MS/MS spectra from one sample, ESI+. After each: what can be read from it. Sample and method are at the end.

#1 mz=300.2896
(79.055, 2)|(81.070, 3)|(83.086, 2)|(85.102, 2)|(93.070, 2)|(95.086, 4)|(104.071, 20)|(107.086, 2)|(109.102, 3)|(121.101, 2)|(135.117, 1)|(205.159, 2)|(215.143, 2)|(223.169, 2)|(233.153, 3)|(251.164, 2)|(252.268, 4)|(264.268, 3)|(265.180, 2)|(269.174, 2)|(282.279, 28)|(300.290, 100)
C18H38NO2+; most likely C18H37NO2 as [M+H]+. No structure assigned. tR 9.9 min.
Annotated peaks: m/z 300.290 precursor; m/z 282.279 C18H36NO+ loss of H2O; m/z 264.268 C18H34N+ loss of 2 H2O; m/z 252.268 C17H34N+ loss of CH4O2; m/z 135.117 C10H15+; m/z 109.102 C8H13+; m/z 107.086 C8H11+; m/z 104.071 C4H10NO2+; m/z 95.086 C7H11+; m/z 93.070 C7H9+; m/z 85.102 C6H13+; m/z 83.086 C6H11+; m/z 81.070 C6H9+; m/z 79.055 C6H7+

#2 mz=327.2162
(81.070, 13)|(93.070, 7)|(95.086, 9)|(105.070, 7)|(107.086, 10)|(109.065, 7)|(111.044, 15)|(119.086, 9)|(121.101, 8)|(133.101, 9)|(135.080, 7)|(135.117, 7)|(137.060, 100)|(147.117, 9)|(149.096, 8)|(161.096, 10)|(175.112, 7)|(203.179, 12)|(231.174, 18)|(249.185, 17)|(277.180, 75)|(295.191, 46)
C18H31O5+; most likely C18H30O5 as [M+H]+. No structure assigned. tR 10.0 min.
Annotated peaks: m/z 295.191 C17H27O4+ loss of CH4O; m/z 277.180 C17H25O3+ loss of CH6O2; m/z 249.185 C16H25O2+ loss of C2H6O3; m/z 231.174 C16H23O+ loss of C2H8O4; m/z 203.179 C15H23+; m/z 175.112 C12H15O+; m/z 161.096 C11H13O+; m/z 149.096 C10H13O+; m/z 147.117 C11H15+; m/z 137.060 C8H9O2+; m/z 135.117 C10H15+; m/z 119.086 C9H11+; m/z 111.044 C6H7O2+; m/z 109.065 C7H9O+; m/z 107.086 C8H11+; m/z 105.070 C8H9+; m/z 95.086 C7H11+; m/z 93.070 C7H9+; m/z 81.070 C6H9+
Chance of each structure for C18H30O5 [M+H]+: 11-(2-methoxy-3,4-dimethyl-5-oxofuran-2-yl)undecanoic acid, COC1(CCCCCCCCCCC(=O)O)OC(=O)C(C)=C1C (41%); COC(=O)CCCCCCCCCCC1(O)OC(=O)C(C)=C1C (11%); not listed (48%)

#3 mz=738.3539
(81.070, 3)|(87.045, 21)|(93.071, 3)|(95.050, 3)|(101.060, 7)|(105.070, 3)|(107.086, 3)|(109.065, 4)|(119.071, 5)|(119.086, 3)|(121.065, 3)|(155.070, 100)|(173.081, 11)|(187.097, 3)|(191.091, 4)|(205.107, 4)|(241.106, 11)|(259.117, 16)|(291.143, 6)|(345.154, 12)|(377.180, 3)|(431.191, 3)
C33H56NO17+; most likely C33H52O17 as [M+NH4]+. No structure assigned. tR 9.9 min.
Annotated peaks: m/z 345.154 C16H25O8+; m/z 291.143 C13H23O7+; m/z 259.117 C12H19O6+; m/z 241.106 C12H17O5+; m/z 205.107 C9H17O5+; m/z 173.081 C8H13O4+; m/z 155.070 C8H11O3+; m/z 119.071 C5H11O3+; m/z 101.060 C5H9O2+; m/z 87.045 C4H7O2+

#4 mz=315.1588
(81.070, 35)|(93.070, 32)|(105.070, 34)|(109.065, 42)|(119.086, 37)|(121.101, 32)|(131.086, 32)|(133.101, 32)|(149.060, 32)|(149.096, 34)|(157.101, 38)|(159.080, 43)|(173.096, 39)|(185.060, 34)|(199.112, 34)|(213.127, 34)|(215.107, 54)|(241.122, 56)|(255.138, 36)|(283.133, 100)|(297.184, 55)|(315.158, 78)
Ion formula C19H23O4+; adduct and structure open. tR 10.0 min.
Annotated peaks: m/z 315.158 precursor; m/z 283.133 C18H19O3+ loss of CH4O; m/z 255.138 C17H19O2+ loss of C2H4O2; m/z 241.122 C16H17O2+ loss of C3H6O2; m/z 215.107 C14H15O2+; m/z 213.127 C15H17O+; m/z 199.112 C14H15O+; m/z 185.060 C12H9O2+; m/z 173.096 C12H13O+; m/z 159.080 C11H11O+; m/z 157.101 C12H13+; m/z 149.096 C10H13O+; m/z 149.060 C9H9O2+; m/z 119.086 C9H11+; m/z 109.065 C7H9O+; m/z 105.070 C8H9+; m/z 93.070 C7H9+; m/z 81.070 C6H9+

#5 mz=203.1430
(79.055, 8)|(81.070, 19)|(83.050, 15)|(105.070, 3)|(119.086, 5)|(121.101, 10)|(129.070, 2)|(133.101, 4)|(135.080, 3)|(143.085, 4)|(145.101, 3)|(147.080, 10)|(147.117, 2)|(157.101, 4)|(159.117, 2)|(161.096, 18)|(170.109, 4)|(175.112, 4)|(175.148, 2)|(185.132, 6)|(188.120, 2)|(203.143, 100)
Ion formula C14H19O+; adduct and structure open. tR 9.8 min.
Annotated peaks: m/z 203.143 precursor; m/z 188.120 C13H16O+•; m/z 185.132 C14H17+ loss of H2O; m/z 175.148 C13H19+ loss of CO; m/z 175.112 C12H15O+ loss of C2H4; m/z 170.109 C13H14+•; m/z 161.096 C11H13O+ loss of C3H6; m/z 159.117 C12H15+ loss of C2H4O; m/z 157.101 C12H13+ loss of C2H6O; m/z 147.117 C11H15+ loss of C3H4O; m/z 147.080 C10H11O+ loss of C4H8; m/z 143.085 C11H11+ loss of C3H8O; m/z 129.070 C10H9+ loss of C4H10O; m/z 119.086 C9H11+ loss of C5H8O; m/z 105.070 C8H9+ loss of C6H10O; m/z 83.050 C5H7O+; m/z 81.070 C6H9+; m/z 79.055 C6H7+

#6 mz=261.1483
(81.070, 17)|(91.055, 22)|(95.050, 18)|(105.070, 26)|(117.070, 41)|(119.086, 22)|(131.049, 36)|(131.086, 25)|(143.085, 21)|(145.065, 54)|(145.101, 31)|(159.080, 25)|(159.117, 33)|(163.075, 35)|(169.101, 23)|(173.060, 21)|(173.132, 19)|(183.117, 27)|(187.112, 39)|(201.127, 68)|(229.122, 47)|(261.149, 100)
Ion formula C16H21O3+; adduct and structure open. tR 9.8 min.
Annotated peaks: m/z 261.149 precursor; m/z 229.122 C15H17O2+ loss of CH4O; m/z 201.127 C14H17O+ loss of C2H4O2; m/z 187.112 C13H15O+ loss of C3H6O2; m/z 183.117 C14H15+ loss of C2H6O3; m/z 173.132 C13H17+ loss of C3H4O3; m/z 173.060 C11H9O2+ loss of C5H12O; m/z 169.101 C13H13+ loss of C3H8O3; m/z 163.075 C10H11O2+ loss of C6H10O; m/z 159.117 C12H15+; m/z 159.080 C11H11O+; m/z 145.065 C10H9O+; m/z 143.085 C11H11+; m/z 131.049 C9H7O+; m/z 119.086 C9H11+; m/z 117.070 C9H9+; m/z 105.070 C8H9+; m/z 95.050 C6H7O+; m/z 91.055 C7H7+; m/z 81.070 C6H9+

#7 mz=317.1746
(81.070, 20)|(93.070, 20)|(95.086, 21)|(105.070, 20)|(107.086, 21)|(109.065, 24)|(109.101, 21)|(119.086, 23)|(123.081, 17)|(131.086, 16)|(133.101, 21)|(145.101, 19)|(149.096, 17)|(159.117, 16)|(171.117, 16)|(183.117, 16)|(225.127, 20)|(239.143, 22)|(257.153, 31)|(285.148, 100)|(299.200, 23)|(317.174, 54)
Ion formula C19H25O4+; adduct and structure open. tR 10.1 min.
Annotated peaks: m/z 317.174 precursor; m/z 285.148 C18H21O3+ loss of CH4O; m/z 257.153 C17H21O2+ loss of C2H4O2; m/z 239.143 C17H19O+ loss of C2H6O3; m/z 225.127 C16H17O+ loss of C3H8O3; m/z 183.117 C14H15+; m/z 171.117 C13H15+; m/z 159.117 C12H15+; m/z 149.096 C10H13O+; m/z 123.081 C8H11O+; m/z 119.086 C9H11+; m/z 109.101 C8H13+; m/z 109.065 C7H9O+; m/z 107.086 C8H11+; m/z 105.070 C8H9+; m/z 95.086 C7H11+; m/z 93.070 C7H9+; m/z 81.070 C6H9+

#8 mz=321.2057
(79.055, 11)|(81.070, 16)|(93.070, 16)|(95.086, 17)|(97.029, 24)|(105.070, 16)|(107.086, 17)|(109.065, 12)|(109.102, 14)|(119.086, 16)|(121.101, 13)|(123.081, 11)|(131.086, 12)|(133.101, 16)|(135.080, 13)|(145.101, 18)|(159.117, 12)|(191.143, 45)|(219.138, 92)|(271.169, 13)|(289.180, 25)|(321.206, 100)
Ion formula C19H29O4+; adduct and structure open. tR 10.1 min.
Annotated peaks: m/z 321.206 precursor; m/z 289.180 C18H25O3+ loss of CH4O; m/z 271.169 C18H23O2+ loss of CH6O2; m/z 219.138 C14H19O2+; m/z 191.143 C13H19O+; m/z 159.117 C12H15+; m/z 123.081 C8H11O+; m/z 119.086 C9H11+; m/z 109.102 C8H13+; m/z 109.065 C7H9O+; m/z 107.086 C8H11+; m/z 105.070 C8H9+; m/z 97.029 C5H5O2+; m/z 95.086 C7H11+; m/z 93.070 C7H9+; m/z 81.070 C6H9+; m/z 79.055 C6H7+

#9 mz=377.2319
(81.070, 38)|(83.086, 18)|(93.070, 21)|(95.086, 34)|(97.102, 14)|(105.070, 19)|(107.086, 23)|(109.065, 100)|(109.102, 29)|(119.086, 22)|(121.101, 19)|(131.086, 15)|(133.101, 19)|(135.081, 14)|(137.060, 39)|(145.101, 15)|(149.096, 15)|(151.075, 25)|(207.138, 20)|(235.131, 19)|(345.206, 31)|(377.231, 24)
Ion formula C22H33O5+; adduct and structure open. tR 10.1 min.
Annotated peaks: m/z 377.231 precursor; m/z 345.206 C21H29O4+ loss of CH4O; m/z 207.138 C13H19O2+; m/z 151.075 C9H11O2+; m/z 149.096 C10H13O+; m/z 137.060 C8H9O2+; m/z 119.086 C9H11+; m/z 109.102 C8H13+; m/z 109.065 C7H9O+; m/z 107.086 C8H11+; m/z 105.070 C8H9+; m/z 97.102 C7H13+; m/z 95.086 C7H11+; m/z 93.070 C7H9+; m/z 83.086 C6H11+; m/z 81.070 C6H9+

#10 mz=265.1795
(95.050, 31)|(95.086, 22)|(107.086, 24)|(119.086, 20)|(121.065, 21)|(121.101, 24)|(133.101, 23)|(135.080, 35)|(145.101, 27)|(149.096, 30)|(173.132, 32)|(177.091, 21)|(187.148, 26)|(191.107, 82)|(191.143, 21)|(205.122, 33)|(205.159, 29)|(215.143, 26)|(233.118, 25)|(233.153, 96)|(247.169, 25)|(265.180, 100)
C16H25O3+; most likely C16H24O3 as [M+H]+. No structure assigned. tR 9.6 min.
Annotated peaks: m/z 265.180 precursor; m/z 247.169 C16H23O2+ loss of H2O; m/z 233.153 C15H21O2+ loss of CH4O; m/z 215.143 C15H19O+ loss of CH6O2; m/z 205.159 C14H21O+ loss of C2H4O2; m/z 205.122 C13H17O2+ loss of C3H8O; m/z 191.143 C13H19O+ loss of C3H6O2; m/z 191.107 C12H15O2+ loss of C4H10O; m/z 187.148 C14H19+ loss of C2H6O3; m/z 177.091 C11H13O2+ loss of C5H12O; m/z 173.132 C13H17+ loss of C3H8O3; m/z 149.096 C10H13O+; m/z 121.065 C8H9O+; m/z 119.086 C9H11+; m/z 107.086 C8H11+; m/z 95.086 C7H11+; m/z 95.050 C6H7O+

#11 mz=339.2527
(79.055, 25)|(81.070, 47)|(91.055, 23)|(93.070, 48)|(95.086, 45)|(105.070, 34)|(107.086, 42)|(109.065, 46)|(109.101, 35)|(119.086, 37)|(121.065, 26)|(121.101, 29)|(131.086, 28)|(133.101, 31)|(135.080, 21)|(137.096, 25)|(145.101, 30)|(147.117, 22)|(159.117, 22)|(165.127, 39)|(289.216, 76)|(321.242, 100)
Ion formula C20H35O4+; adduct and structure open. tR 10.0 min.
Annotated peaks: m/z 321.242 C20H33O3+ loss of H2O; m/z 289.216 C19H29O2+ loss of CH6O2; m/z 165.127 C11H17O+; m/z 159.117 C12H15+; m/z 147.117 C11H15+; m/z 137.096 C9H13O+; m/z 121.065 C8H9O+; m/z 119.086 C9H11+; m/z 109.101 C8H13+; m/z 109.065 C7H9O+; m/z 107.086 C8H11+; m/z 105.070 C8H9+; m/z 95.086 C7H11+; m/z 93.070 C7H9+; m/z 91.055 C7H7+; m/z 81.070 C6H9+; m/z 79.055 C6H7+

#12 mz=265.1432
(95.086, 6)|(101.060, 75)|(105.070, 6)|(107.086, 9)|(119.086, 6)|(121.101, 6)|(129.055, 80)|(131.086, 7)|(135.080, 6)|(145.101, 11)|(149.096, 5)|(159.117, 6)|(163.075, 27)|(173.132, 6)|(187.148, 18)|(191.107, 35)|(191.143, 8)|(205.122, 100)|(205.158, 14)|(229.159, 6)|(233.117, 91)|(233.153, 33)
C15H21O4+; most likely C15H20O4 as [M+H]+. No structure assigned. tR 10.0 min.
Annotated peaks: m/z 233.117 C14H17O3+ loss of CH4O; m/z 205.122 C13H17O2+ loss of C2H4O2; m/z 191.143 C13H19O+ loss of C2H2O3; m/z 191.107 C12H15O2+ loss of C3H6O2; m/z 187.148 C14H19+ loss of CH2O4; m/z 173.132 C13H17+ loss of C2H4O4; m/z 163.075 C10H11O2+; m/z 159.117 C12H15+; m/z 149.096 C10H13O+; m/z 129.055 C6H9O3+; m/z 119.086 C9H11+; m/z 107.086 C8H11+; m/z 105.070 C8H9+; m/z 101.060 C5H9O2+; m/z 95.086 C7H11+

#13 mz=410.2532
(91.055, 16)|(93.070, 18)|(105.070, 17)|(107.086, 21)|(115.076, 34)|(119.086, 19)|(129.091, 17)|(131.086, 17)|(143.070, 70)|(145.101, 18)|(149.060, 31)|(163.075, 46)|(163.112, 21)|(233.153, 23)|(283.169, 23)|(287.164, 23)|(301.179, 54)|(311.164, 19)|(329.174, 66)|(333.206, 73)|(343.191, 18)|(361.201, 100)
C22H36NO6+; most likely C22H32O6 as [M+NH4]+. No structure assigned. tR 9.7 min.
Annotated peaks: m/z 361.201 C21H29O5+ loss of CH7NO; m/z 343.191 C21H27O4+ loss of CH9NO2; m/z 333.206 C20H29O4+ loss of C2H7NO2; m/z 329.174 C20H25O4+ loss of C2H11NO2; m/z 311.164 C20H23O3+ loss of C2H13NO3; m/z 301.179 C19H25O3+; m/z 283.169 C19H23O2+; m/z 233.153 C15H21O2+; m/z 163.112 C11H15O+; m/z 163.075 C10H11O2+; m/z 149.060 C9H9O2+; m/z 143.070 C7H11O3+; m/z 129.091 C7H13O2+; m/z 119.086 C9H11+; m/z 115.076 C6H11O2+; m/z 107.086 C8H11+; m/z 105.070 C8H9+; m/z 93.070 C7H9+; m/z 91.055 C7H7+

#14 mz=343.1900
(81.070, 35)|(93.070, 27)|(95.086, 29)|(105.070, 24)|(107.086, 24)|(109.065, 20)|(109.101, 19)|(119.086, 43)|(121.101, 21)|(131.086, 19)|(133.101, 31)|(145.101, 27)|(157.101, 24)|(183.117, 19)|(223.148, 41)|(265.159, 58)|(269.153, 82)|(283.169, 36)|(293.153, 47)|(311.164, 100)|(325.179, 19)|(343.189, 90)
Ion formula C21H27O4+; adduct and structure open. tR 10.1 min.
Annotated peaks: m/z 343.189 precursor; m/z 325.179 C21H25O3+ loss of H2O; m/z 311.164 C20H23O3+ loss of CH4O; m/z 293.153 C20H21O2+ loss of CH6O2; m/z 283.169 C19H23O2+ loss of C2H4O2; m/z 269.153 C18H21O2+ loss of C3H6O2; m/z 265.159 C19H21O+ loss of C2H6O3; m/z 223.148 C17H19+; m/z 183.117 C14H15+; m/z 157.101 C12H13+; m/z 119.086 C9H11+; m/z 109.101 C8H13+; m/z 109.065 C7H9O+; m/z 107.086 C8H11+; m/z 105.070 C8H9+; m/z 95.086 C7H11+; m/z 93.070 C7H9+; m/z 81.070 C6H9+

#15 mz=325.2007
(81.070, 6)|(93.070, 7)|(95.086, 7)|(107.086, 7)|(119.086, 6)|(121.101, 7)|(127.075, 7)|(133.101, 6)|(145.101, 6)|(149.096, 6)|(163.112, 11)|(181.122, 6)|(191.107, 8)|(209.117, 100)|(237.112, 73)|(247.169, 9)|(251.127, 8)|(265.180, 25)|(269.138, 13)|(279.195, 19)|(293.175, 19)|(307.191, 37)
Ion formula C18H29O5+; adduct and structure open. tR 9.7 min.
Annotated peaks: m/z 307.191 C18H27O4+ loss of H2O; m/z 293.175 C17H25O4+ loss of CH4O; m/z 279.195 C17H27O3+ loss of CH2O2; m/z 265.180 C16H25O3+ loss of C2H4O2; m/z 247.169 C16H23O2+ loss of C2H6O3; m/z 237.112 C13H17O4+ loss of C5H12O; m/z 209.117 C12H17O3+; m/z 191.107 C12H15O2+; m/z 181.122 C11H17O2+; m/z 163.112 C11H15O+; m/z 149.096 C10H13O+; m/z 127.075 C7H11O2+; m/z 119.086 C9H11+; m/z 107.086 C8H11+; m/z 95.086 C7H11+; m/z 93.070 C7H9+; m/z 81.070 C6H9+

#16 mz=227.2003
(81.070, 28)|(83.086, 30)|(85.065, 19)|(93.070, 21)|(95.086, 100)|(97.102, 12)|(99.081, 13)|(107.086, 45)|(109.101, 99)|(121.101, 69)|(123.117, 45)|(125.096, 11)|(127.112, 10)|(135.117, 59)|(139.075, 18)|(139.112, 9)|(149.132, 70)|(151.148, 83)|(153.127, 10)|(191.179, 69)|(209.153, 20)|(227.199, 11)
C14H27O2+; most likely C14H26O2 as [M+H]+. No structure assigned. tR 9.6 min.
Annotated peaks: m/z 227.199 precursor; m/z 191.179 C14H23+ loss of 2 H2O; m/z 153.127 C10H17O+ loss of C4H10O; m/z 151.148 C11H19+ loss of C3H8O2; m/z 149.132 C11H17+ loss of C3H10O2; m/z 139.112 C9H15O+ loss of C5H12O; m/z 127.112 C8H15O+; m/z 125.096 C8H13O+; m/z 123.117 C9H15+; m/z 109.101 C8H13+; m/z 107.086 C8H11+; m/z 99.081 C6H11O+; m/z 97.102 C7H13+; m/z 95.086 C7H11+; m/z 93.070 C7H9+; m/z 85.065 C5H9O+; m/z 83.086 C6H11+; m/z 81.070 C6H9+

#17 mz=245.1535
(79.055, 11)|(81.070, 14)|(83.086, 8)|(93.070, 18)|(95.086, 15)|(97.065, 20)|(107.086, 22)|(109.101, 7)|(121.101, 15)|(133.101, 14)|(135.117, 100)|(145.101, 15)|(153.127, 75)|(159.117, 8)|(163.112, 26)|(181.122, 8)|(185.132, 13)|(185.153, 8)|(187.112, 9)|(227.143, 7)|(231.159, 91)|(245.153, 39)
Ion formula C16H21O2+; adduct and structure open. tR 10.1 min.
Annotated peaks: m/z 245.153 precursor; m/z 227.143 C16H19O+ loss of H2O; m/z 187.112 C13H15O+ loss of C3H6O; m/z 185.132 C14H17+ loss of C2H4O2; m/z 181.122 C11H17O2+ loss of C5H4; m/z 163.112 C11H15O+ loss of C5H6O; m/z 159.117 C12H15+ loss of C4H6O2; m/z 153.127 C10H17O+ loss of C6H4O; m/z 135.117 C10H15+; m/z 109.101 C8H13+; m/z 107.086 C8H11+; m/z 97.065 C6H9O+; m/z 95.086 C7H11+; m/z 93.070 C7H9+; m/z 83.086 C6H11+; m/z 81.070 C6H9+; m/z 79.055 C6H7+

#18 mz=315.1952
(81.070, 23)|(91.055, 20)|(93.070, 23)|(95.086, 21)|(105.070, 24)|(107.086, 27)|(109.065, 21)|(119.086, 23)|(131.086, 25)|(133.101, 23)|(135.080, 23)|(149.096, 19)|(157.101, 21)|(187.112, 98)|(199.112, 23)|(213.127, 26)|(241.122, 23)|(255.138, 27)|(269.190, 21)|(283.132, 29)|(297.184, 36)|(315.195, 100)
Ion formula C20H27O3+; adduct and structure open. tR 10.1 min.
Annotated peaks: m/z 315.195 precursor; m/z 269.190 C19H25O+ loss of CH2O2; m/z 255.138 C17H19O2+ loss of C3H8O; m/z 241.122 C16H17O2+ loss of C4H10O; m/z 213.127 C15H17O+; m/z 199.112 C14H15O+; m/z 187.112 C13H15O+; m/z 157.101 C12H13+; m/z 149.096 C10H13O+; m/z 119.086 C9H11+; m/z 109.065 C7H9O+; m/z 107.086 C8H11+; m/z 105.070 C8H9+; m/z 95.086 C7H11+; m/z 93.070 C7H9+; m/z 91.055 C7H7+; m/z 81.070 C6H9+
Chance of each structure for C20H26O3 [M+H]+: 4-Oxoretinoic acid, CC(C=CC1=C(C)C(=O)CCC1(C)C)=CC=CC(C)=CC(=O)O (27%); 12-Oxograndiflorenic acid, C=C1CC23CCC4C(C)(C(=O)O)CCCC4(C)C2=CC(=O)C1C3 (6%); C=C1C(=O)C23CCC1C=C2C(C)(CCC(=O)O)C(C(=C)C)CC3 (3%); CC(C)c1ccc2c(c1)C(=O)CC1C(C)(C(=O)O)CCCC21C (3%); not listed (61%)

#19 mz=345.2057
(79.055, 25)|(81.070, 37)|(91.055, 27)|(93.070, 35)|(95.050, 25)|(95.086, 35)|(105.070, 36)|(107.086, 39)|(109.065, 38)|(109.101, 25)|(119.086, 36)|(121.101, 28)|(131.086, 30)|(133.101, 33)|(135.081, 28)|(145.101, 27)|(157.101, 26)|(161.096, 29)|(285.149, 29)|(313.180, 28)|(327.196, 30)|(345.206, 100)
Ion formula C21H29O4+; adduct and structure open. tR 9.8 min.
Annotated peaks: m/z 345.206 precursor; m/z 327.196 C21H27O3+ loss of H2O; m/z 313.180 C20H25O3+ loss of CH4O; m/z 285.149 C18H21O3+ loss of C3H8O; m/z 161.096 C11H13O+; m/z 157.101 C12H13+; m/z 119.086 C9H11+; m/z 109.101 C8H13+; m/z 109.065 C7H9O+; m/z 107.086 C8H11+; m/z 105.070 C8H9+; m/z 95.086 C7H11+; m/z 95.050 C6H7O+; m/z 93.070 C7H9+; m/z 91.055 C7H7+; m/z 81.070 C6H9+; m/z 79.055 C6H7+

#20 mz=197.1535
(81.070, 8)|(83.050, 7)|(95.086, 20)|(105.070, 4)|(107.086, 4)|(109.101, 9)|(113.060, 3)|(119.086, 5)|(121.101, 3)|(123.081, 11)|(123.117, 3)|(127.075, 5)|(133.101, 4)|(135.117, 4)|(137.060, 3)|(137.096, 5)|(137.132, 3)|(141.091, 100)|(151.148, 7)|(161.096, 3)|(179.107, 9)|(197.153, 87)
Ion formula C12H21O2+; adduct and structure open. tR 9.8 min.
Annotated peaks: m/z 197.153 precursor; m/z 151.148 C11H19+ loss of CH2O2; m/z 141.091 C8H13O2+ loss of C4H8; m/z 137.096 C9H13O+ loss of C3H8O; m/z 135.117 C10H15+ loss of C2H6O2; m/z 127.075 C7H11O2+ loss of C5H10; m/z 123.081 C8H11O+ loss of C4H10O; m/z 119.086 C9H11+ loss of C3H10O2; m/z 109.101 C8H13+ loss of C4H8O2; m/z 95.086 C7H11+; m/z 83.050 C5H7O+; m/z 81.070 C6H9+

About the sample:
Source given for the study: environmental samples
Acquired on: Q Exactive
Preparation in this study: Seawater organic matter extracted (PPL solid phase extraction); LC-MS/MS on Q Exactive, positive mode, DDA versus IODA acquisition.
Method: DDA acquisition, positive mode
Material: seawater dissolved organic matter
Study: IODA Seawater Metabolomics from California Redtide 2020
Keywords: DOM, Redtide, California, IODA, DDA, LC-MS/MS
